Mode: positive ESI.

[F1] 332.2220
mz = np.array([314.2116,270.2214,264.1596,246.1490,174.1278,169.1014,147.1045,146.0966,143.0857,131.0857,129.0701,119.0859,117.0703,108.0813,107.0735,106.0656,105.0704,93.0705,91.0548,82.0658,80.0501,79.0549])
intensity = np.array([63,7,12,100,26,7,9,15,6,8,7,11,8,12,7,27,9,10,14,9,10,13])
Ion formula C20H30NO3+; adduct and structure open. Estimated probability 1.00. Observed at 425 s.
Peak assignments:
314.2116 C20H28NO2+
270.2214 C19H28N+
264.1596 C15H22NO3+
246.1490 C15H20NO2+
174.1278 C12H16N+
169.1014 C13H13+
146.0966 C10H12N+
143.0857 C11H11+
131.0857 C10H11+
129.0701 C10H9+
119.0859 C9H11+
117.0703 C9H9+
108.0813 C7H10N+
106.0656 C7H8N+
105.0704 C8H9+
93.0705 C7H9+
91.0548 C7H7+
82.0658 C5H8N+
80.0501 C5H6N+
79.0549 C6H7+

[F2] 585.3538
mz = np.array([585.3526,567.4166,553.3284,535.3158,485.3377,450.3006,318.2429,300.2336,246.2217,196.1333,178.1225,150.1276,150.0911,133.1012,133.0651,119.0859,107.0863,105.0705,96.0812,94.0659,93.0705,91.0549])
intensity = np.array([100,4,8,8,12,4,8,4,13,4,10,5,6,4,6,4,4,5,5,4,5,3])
Ion formula C33H49N2O7+; adduct and structure open. Estimated probability 0.91. Observed at 443 s.
Peak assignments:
585.3526 C33H49N2O7+ (precursor)
553.3284 C32H45N2O6+
485.3377 C29H45N2O4+
450.3006 C29H40NO3+
318.2429 C20H32NO2+
300.2336 C20H30NO+
246.2217 C17H28N+
196.1333 C11H18NO2+
178.1225 C11H16NO+
150.1276 C10H16N+
150.0911 C9H12NO+
133.0651 C9H9O+
119.0859 C9H11+
107.0863 C8H11+
105.0705 C8H9+
96.0812 C6H10N+
94.0659 C6H8N+
93.0705 C7H9+
91.0549 C7H7+

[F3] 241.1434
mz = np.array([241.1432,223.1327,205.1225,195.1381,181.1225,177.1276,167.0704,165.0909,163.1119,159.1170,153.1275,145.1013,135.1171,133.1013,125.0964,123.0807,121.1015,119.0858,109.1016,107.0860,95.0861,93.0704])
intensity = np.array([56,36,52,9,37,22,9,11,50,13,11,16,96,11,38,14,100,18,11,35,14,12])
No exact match. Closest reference: 12-hydroxyjasmonic acid, O=C(O)CC1CCC(=O)C1CC=CCCO ([M+H]+ 227.1278), shifted by +14.0157 (+CH2). Ion C13H21O4+, neutral C13H20O4. The formula is firmer than the structure. Observed at 481 s.
Peak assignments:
241.1432 C13H21O4+ (precursor)
223.1327 C13H19O3+
205.1225 C13H17O2+
181.1225 C11H17O2+
177.1276 C12H17O+
167.0704 C9H11O3+
165.0909 C10H13O2+
163.1119 C11H15O+
159.1170 C12H15+
135.1171 C10H15+
123.0807 C8H11O+
121.1015 C9H13+
119.0858 C9H11+
107.0860 C8H11+
95.0861 C7H11+
93.0704 C7H9+

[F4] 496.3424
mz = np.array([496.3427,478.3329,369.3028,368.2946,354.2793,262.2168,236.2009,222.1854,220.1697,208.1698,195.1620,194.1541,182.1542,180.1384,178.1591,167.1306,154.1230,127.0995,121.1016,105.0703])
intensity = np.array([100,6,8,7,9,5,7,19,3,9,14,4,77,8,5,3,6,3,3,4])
Ion formula C31H46NO4+; adduct and structure open. Estimated probability 0.91. Observed at 484 s.
Peak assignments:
496.3427 C31H46NO4+ (precursor)
478.3329 C31H44NO3+
369.3028 C25H39NO+•
368.2946 C25H38NO+
354.2793 C24H36NO+
262.2168 C17H28NO+
236.2009 C15H26NO+
222.1854 C14H24NO+
220.1697 C14H22NO+
208.1698 C13H22NO+
194.1541 C12H20NO+
182.1542 C11H20NO+
180.1384 C11H18NO+
178.1591 C12H20N+
154.1230 C9H16NO+
121.1016 C9H13+
105.0703 C8H9+

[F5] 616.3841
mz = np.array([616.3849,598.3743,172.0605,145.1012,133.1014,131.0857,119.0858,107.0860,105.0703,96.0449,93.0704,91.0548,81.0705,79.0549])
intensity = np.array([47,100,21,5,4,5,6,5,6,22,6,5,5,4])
Ion formula C35H54NO8+; adduct and structure open. Estimated probability 0.98. Observed at 474 s.
Peak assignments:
616.3849 C35H54NO8+ (precursor)
598.3743 C35H52NO7+
172.0605 C7H10NO4+
131.0857 C10H11+
119.0858 C9H11+
107.0860 C8H11+
105.0703 C8H9+
96.0449 C5H6NO+
93.0704 C7H9+
91.0548 C7H7+
81.0705 C6H9+
79.0549 C6H7+

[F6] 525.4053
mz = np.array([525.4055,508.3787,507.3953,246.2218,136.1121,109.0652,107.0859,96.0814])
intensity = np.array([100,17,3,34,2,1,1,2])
Ion formula C33H53N2O3+; adduct and structure open. Estimated probability 1.00. Observed at 423 s.
Peak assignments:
525.4055 C33H53N2O3+ (precursor)
508.3787 C33H50NO3+
507.3953 C33H51N2O2+
246.2218 C17H28N+
136.1121 C9H14N+
109.0652 C7H9O+
107.0859 C8H11+
96.0814 C6H10N+

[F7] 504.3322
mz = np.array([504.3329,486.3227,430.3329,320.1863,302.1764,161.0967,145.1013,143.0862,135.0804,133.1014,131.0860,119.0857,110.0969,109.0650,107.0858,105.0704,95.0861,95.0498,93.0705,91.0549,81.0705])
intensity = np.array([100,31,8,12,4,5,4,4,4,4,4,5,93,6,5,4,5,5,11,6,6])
Ion formula C29H46NO6+; adduct and structure open. Estimated probability 1.00. Observed at 430 s.
Peak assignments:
504.3329 C29H46NO6+ (precursor)
486.3227 C29H44NO5+
430.3329 C27H44NO3+
320.1863 C18H26NO4+
302.1764 C18H24NO3+
161.0967 C11H13O+
143.0862 C11H11+
135.0804 C9H11O+
131.0860 C10H11+
119.0857 C9H11+
110.0969 C7H12N+
109.0650 C7H9O+
107.0858 C8H11+
105.0704 C8H9+
95.0861 C7H11+
95.0498 C6H7O+
93.0705 C7H9+
91.0549 C7H7+
81.0705 C6H9+

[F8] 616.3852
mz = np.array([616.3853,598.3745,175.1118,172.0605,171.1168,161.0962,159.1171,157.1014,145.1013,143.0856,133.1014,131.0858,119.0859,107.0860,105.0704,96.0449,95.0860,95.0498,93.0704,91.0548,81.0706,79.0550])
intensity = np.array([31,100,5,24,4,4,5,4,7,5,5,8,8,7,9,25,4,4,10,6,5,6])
Ion formula C35H54NO8+; adduct and structure open. Estimated probability 0.98. Observed at 517 s.
Peak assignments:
616.3853 C35H54NO8+ (precursor)
598.3745 C35H52NO7+
175.1118 C12H15O+
172.0605 C7H10NO4+
171.1168 C13H15+
161.0962 C11H13O+
159.1171 C12H15+
157.1014 C12H13+
143.0856 C11H11+
131.0858 C10H11+
119.0859 C9H11+
107.0860 C8H11+
105.0704 C8H9+
96.0449 C5H6NO+
95.0860 C7H11+
95.0498 C6H7O+
93.0704 C7H9+
91.0548 C7H7+
81.0706 C6H9+
79.0550 C6H7+

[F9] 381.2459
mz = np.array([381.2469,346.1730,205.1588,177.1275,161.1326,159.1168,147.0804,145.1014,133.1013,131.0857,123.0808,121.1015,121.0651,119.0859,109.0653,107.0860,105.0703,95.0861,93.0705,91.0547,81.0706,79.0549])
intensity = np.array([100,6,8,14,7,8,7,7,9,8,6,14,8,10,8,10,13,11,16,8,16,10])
Precursor ion composition C22H37O3S+; no structure assigned. Observed at 491 s.
Peak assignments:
381.2469 C22H37O3S+ (precursor)
205.1588 C14H21O+
177.1275 C12H17O+
161.1326 C12H17+
159.1168 C12H15+
147.0804 C10H11O+
131.0857 C10H11+
123.0808 C8H11O+
121.1015 C9H13+
121.0651 C8H9O+
119.0859 C9H11+
109.0653 C7H9O+
107.0860 C8H11+
105.0703 C8H9+
95.0861 C7H11+
93.0705 C7H9+
91.0547 C7H7+
81.0706 C6H9+
79.0549 C6H7+

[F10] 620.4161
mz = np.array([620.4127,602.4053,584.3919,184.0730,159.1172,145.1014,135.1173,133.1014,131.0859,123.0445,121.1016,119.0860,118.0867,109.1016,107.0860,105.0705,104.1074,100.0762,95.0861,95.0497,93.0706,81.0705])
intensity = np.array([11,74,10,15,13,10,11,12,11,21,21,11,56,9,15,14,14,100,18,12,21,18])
Ion formula C35H58NO8+; adduct and structure open. Estimated probability 0.94. Observed at 456 s.
Peak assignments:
620.4127 C35H58NO8+ (precursor)
602.4053 C35H56NO7+
184.0730 C9H12O4+•
159.1172 C12H15+
135.1173 C10H15+
131.0859 C10H11+
123.0445 C7H7O2+
121.1016 C9H13+
119.0860 C9H11+
118.0867 C5H12NO2+
109.1016 C8H13+
107.0860 C8H11+
105.0705 C8H9+
104.1074 C5H14NO+
100.0762 C5H10NO+
95.0861 C7H11+
95.0497 C6H7O+
93.0706 C7H9+
81.0705 C6H9+

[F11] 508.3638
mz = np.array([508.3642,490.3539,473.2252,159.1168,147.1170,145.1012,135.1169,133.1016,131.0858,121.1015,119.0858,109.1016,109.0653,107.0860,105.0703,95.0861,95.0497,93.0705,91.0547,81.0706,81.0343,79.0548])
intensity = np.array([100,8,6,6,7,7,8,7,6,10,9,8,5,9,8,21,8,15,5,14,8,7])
Ion formula C29H50NO6+; adduct and structure open. Estimated probability 0.99. Observed at 432 s.
Peak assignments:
508.3642 C29H50NO6+ (precursor)
490.3539 C29H48NO5+
159.1168 C12H15+
147.1170 C11H15+
135.1169 C10H15+
131.0858 C10H11+
121.1015 C9H13+
119.0858 C9H11+
109.1016 C8H13+
109.0653 C7H9O+
107.0860 C8H11+
105.0703 C8H9+
95.0861 C7H11+
95.0497 C6H7O+
93.0705 C7H9+
91.0547 C7H7+
81.0706 C6H9+
81.0343 C5H5O+
79.0548 C6H7+

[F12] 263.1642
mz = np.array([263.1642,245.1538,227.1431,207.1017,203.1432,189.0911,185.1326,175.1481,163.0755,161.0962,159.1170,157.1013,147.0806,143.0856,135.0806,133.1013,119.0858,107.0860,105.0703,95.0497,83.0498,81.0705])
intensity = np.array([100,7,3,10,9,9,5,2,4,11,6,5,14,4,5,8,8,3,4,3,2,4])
Level 3: related to the [M+H]+ ion of Terrecyclic Acid, C=C1C(=O)CC2C3CCC(C(=O)O)C12CC3(C)C, with +CH2 (+14.0157 Da). Likely C16H22O3, observed as [M+H]+. Treat the relationship as a lead only. Observed at 456 s.
Peak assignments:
263.1642 C16H23O3+ (precursor)
245.1538 C16H21O2+
227.1431 C16H19O+
207.1017 C12H15O3+
203.1432 C14H19O+
189.0911 C12H13O2+
185.1326 C14H17+
175.1481 C13H19+
161.0962 C11H13O+
159.1170 C12H15+
157.1013 C12H13+
147.0806 C10H11O+
143.0856 C11H11+
119.0858 C9H11+
107.0860 C8H11+
105.0703 C8H9+

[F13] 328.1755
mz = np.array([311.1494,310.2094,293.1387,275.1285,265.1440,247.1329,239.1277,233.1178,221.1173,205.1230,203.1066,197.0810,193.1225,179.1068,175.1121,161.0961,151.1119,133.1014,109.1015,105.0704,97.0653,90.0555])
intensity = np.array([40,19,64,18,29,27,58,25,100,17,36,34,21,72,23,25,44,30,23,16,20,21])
Ion formula C16H26NO6+; adduct and structure open. Estimated probability 0.99. Observed at 423 s.
Peak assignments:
311.1494 C16H23O6+
293.1387 C16H21O5+
275.1285 C16H19O4+
265.1440 C15H21O4+
247.1329 C15H19O3+
239.1277 C13H19O4+
233.1178 C14H17O3+
221.1173 C13H17O3+
205.1230 C13H17O2+
203.1066 C13H15O2+
197.0810 C10H13O4+
193.1225 C12H17O2+
179.1068 C11H15O2+
175.1121 C12H15O+
161.0961 C11H13O+
151.1119 C10H15O+
109.1015 C8H13+
105.0704 C8H9+
97.0653 C6H9O+

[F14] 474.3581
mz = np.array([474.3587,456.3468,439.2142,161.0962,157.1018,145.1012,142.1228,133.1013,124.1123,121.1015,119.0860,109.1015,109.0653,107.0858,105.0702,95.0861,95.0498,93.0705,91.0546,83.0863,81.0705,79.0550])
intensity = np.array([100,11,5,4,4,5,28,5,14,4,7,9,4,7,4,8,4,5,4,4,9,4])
Ion formula C29H48NO4+; adduct and structure open. Estimated probability 1.00. Observed at 494 s.
Peak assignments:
474.3587 C29H48NO4+ (precursor)
161.0962 C11H13O+
157.1018 C12H13+
142.1228 C8H16NO+
124.1123 C8H14N+
121.1015 C9H13+
119.0860 C9H11+
109.1015 C8H13+
109.0653 C7H9O+
107.0858 C8H11+
105.0702 C8H9+
95.0861 C7H11+
95.0498 C6H7O+
93.0705 C7H9+
91.0546 C7H7+
83.0863 C6H11+
81.0705 C6H9+
79.0550 C6H7+

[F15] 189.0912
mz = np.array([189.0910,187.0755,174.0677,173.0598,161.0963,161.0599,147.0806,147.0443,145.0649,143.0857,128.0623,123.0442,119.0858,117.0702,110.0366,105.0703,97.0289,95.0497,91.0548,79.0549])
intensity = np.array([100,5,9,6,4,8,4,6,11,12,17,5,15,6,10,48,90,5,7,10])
Ion formula C12H13O2+; adduct and structure open. Estimated probability 1.00. Observed at 483 s.
Peak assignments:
189.0910 C12H13O2+ (precursor)
174.0677 C11H10O2+•
173.0598 C11H9O2+
161.0963 C11H13O+
161.0599 C10H9O2+
147.0806 C10H11O+
147.0443 C9H7O2+
145.0649 C10H9O+
143.0857 C11H11+
128.0623 C10H8+•
123.0442 C7H7O2+
119.0858 C9H11+
117.0702 C9H9+
110.0366 C6H6O2+•
105.0703 C8H9+
97.0289 C5H5O2+
95.0497 C6H7O+
91.0548 C7H7+
79.0549 C6H7+

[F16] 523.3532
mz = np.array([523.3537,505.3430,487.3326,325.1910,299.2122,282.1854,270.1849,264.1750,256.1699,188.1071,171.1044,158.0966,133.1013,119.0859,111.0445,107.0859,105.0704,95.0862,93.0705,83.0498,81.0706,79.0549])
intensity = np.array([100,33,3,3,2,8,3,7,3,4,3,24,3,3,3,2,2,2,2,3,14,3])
Ion formula C32H47N2O4+; adduct and structure open. Estimated probability 0.93. Observed at 452 s.
Peak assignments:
523.3537 C32H47N2O4+ (precursor)
505.3430 C32H45N2O3+
487.3326 C32H43N2O2+
325.1910 C20H25N2O2+
299.2122 C19H27N2O+
282.1854 C19H24NO+
264.1750 C19H22N+
256.1699 C17H22NO+
188.1071 C12H14NO+
158.0966 C11H12N+
119.0859 C9H11+
111.0445 C6H7O2+
107.0859 C8H11+
105.0704 C8H9+
95.0862 C7H11+
93.0705 C7H9+
83.0498 C5H7O+
81.0706 C6H9+
79.0549 C6H7+

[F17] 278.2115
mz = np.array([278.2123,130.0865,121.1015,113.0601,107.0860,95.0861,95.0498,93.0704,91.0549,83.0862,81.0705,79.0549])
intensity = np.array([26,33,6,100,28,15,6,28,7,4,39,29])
Ion formula C17H28NO2+; adduct and structure open. Estimated probability 0.99. Observed at 502 s.
Peak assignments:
278.2123 C17H28NO2+ (precursor)
130.0865 C6H12NO2+
121.1015 C9H13+
113.0601 C6H9O2+
107.0860 C8H11+
95.0861 C7H11+
95.0498 C6H7O+
93.0704 C7H9+
91.0549 C7H7+
83.0862 C6H11+
81.0705 C6H9+
79.0549 C6H7+

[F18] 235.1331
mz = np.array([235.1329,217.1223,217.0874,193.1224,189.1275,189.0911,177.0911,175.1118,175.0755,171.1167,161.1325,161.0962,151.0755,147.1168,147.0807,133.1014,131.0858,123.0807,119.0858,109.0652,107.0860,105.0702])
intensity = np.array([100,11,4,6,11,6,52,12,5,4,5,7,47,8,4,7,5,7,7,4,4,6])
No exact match. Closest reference: Dihydroartemisinin, CC1CCC2C(C)C(O)OC3OC4(C)CCC1C32OO4 ([M+H-2H2O]+ 249.1485), shifted by -14.0157 (-CH2). Ion formula C14H19O3+. Treat the relationship as a lead only. Observed at 432 s.
Peak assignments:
235.1329 C14H19O3+ (precursor)
217.1223 C14H17O2+
189.1275 C13H17O+
177.0911 C11H13O2+
175.1118 C12H15O+
171.1167 C13H15+
161.1325 C12H17+
161.0962 C11H13O+
151.0755 C9H11O2+
147.1168 C11H15+
147.0807 C10H11O+
131.0858 C10H11+
123.0807 C8H11O+
119.0858 C9H11+
109.0652 C7H9O+
107.0860 C8H11+
105.0702 C8H9+

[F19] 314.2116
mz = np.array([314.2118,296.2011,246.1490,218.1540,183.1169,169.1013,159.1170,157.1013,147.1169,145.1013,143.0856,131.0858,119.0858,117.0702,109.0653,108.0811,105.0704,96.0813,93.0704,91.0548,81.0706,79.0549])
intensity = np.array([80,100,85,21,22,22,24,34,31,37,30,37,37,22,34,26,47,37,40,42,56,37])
Ion formula C20H28NO2+; adduct and structure open. Estimated probability 1.00. Observed at 461 s.
Peak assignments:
314.2118 C20H28NO2+ (precursor)
296.2011 C20H26NO+
246.1490 C15H20NO2+
218.1540 C14H20NO+
183.1169 C14H15+
169.1013 C13H13+
159.1170 C12H15+
157.1013 C12H13+
147.1169 C11H15+
143.0856 C11H11+
131.0858 C10H11+
119.0858 C9H11+
117.0702 C9H9+
109.0653 C7H9O+
108.0811 C7H10N+
105.0704 C8H9+
96.0813 C6H10N+
93.0704 C7H9+
91.0548 C7H7+
81.0706 C6H9+
79.0549 C6H7+

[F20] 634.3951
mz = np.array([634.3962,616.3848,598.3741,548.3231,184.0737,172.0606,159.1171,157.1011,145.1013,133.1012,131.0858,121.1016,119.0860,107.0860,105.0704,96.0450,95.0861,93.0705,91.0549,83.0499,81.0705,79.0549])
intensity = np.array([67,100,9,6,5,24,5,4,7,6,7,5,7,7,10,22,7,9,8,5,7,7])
Ion formula C35H56NO9+; adduct and structure open. Estimated probability 1.00. Observed at 429 s.
Peak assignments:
634.3962 C35H56NO9+ (precursor)
616.3848 C35H54NO8+
598.3741 C35H52NO7+
548.3231 C30H46NO8+
172.0606 C7H10NO4+
159.1171 C12H15+
157.1011 C12H13+
131.0858 C10H11+
121.1016 C9H13+
119.0860 C9H11+
107.0860 C8H11+
105.0704 C8H9+
96.0450 C5H6NO+
95.0861 C7H11+
93.0705 C7H9+
91.0549 C7H7+
83.0499 C5H7O+
81.0705 C6H9+
79.0549 C6H7+

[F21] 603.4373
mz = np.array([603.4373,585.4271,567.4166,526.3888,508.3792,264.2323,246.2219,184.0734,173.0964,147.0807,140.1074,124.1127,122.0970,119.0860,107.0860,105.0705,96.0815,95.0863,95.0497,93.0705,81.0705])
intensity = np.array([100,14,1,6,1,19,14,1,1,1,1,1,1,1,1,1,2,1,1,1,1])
Ion formula C35H59N2O6+; adduct and structure open. Estimated probability 0.98. Observed at 451 s.
Peak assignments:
603.4373 C35H59N2O6+ (precursor)
585.4271 C35H57N2O5+
567.4166 C35H55N2O4+
526.3888 C33H52NO4+
508.3792 C33H50NO3+
264.2323 C17H30NO+
246.2219 C17H28N+
173.0964 C12H13O+
147.0807 C10H11O+
140.1074 C8H14NO+
124.1127 C8H14N+
122.0970 C8H12N+
119.0860 C9H11+
107.0860 C8H11+
105.0705 C8H9+
96.0815 C6H10N+
95.0863 C7H11+
95.0497 C6H7O+
93.0705 C7H9+
81.0705 C6H9+

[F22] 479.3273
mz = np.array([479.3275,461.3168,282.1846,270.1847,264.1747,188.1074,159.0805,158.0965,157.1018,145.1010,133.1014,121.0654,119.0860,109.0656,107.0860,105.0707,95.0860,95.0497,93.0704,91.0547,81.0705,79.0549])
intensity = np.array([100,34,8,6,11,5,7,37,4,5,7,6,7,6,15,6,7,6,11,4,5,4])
Tentative composition C30H43N2O3+. Estimated probability 0.60. Observed at 488 s.
Peak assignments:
479.3275 C30H43N2O3+ (precursor)
461.3168 C30H41N2O2+
264.1747 C19H22N+
188.1074 C12H14NO+
159.0805 C11H11O+
158.0965 C11H12N+
157.1018 C12H13+
121.0654 C8H9O+
119.0860 C9H11+
109.0656 C7H9O+
107.0860 C8H11+
105.0707 C8H9+
95.0860 C7H11+
95.0497 C6H7O+
93.0704 C7H9+
91.0547 C7H7+
81.0705 C6H9+
79.0549 C6H7+

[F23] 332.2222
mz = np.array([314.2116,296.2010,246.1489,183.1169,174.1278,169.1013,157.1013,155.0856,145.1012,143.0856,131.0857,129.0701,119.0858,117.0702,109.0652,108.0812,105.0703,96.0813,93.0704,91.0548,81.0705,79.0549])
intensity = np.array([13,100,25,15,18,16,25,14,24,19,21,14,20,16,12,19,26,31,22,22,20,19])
Ion formula C20H30NO3+; adduct and structure open. Estimated probability 1.00. Observed at 460 s.
Peak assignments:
314.2116 C20H28NO2+
296.2010 C20H26NO+
246.1489 C15H20NO2+
183.1169 C14H15+
174.1278 C12H16N+
169.1013 C13H13+
157.1013 C12H13+
155.0856 C12H11+
143.0856 C11H11+
131.0857 C10H11+
129.0701 C10H9+
119.0858 C9H11+
117.0702 C9H9+
109.0652 C7H9O+
108.0812 C7H10N+
105.0703 C8H9+
96.0813 C6H10N+
93.0704 C7H9+
91.0548 C7H7+
81.0705 C6H9+
79.0549 C6H7+

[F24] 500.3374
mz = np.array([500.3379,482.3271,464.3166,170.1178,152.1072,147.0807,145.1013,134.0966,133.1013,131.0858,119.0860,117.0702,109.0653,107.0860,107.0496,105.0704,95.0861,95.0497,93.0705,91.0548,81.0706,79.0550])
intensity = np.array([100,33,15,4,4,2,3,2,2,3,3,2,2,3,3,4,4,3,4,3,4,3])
Ion formula C30H46NO5+; adduct and structure open. Estimated probability 1.00. Observed at 450 s.
Peak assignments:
500.3379 C30H46NO5+ (precursor)
482.3271 C30H44NO4+
464.3166 C30H42NO3+
170.1178 C9H16NO2+
152.1072 C9H14NO+
147.0807 C10H11O+
134.0966 C9H12N+
131.0858 C10H11+
119.0860 C9H11+
117.0702 C9H9+
109.0653 C7H9O+
107.0860 C8H11+
107.0496 C7H7O+
105.0704 C8H9+
95.0861 C7H11+
95.0497 C6H7O+
93.0705 C7H9+
91.0548 C7H7+
81.0706 C6H9+
79.0550 C6H7+

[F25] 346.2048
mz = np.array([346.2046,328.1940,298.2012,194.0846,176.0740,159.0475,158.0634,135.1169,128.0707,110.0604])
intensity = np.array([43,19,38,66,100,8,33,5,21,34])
Tentative composition C17H32NO4S+. Estimated probability 0.87. Observed at 486 s.
Peak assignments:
346.2046 C17H32NO4S+ (precursor)
328.1940 C17H30NO3S+
298.2012 C16H28NO4+
194.0846 C7H16NO3S+
176.0740 C7H14NO2S+
159.0475 C7H11O2S+
158.0634 C7H12NOS+
135.1169 C10H15+
128.0707 C6H10NO2+
110.0604 C6H8NO+

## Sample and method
Source given for the study: environmental samples
Acquired on: Q Exactive
Preparation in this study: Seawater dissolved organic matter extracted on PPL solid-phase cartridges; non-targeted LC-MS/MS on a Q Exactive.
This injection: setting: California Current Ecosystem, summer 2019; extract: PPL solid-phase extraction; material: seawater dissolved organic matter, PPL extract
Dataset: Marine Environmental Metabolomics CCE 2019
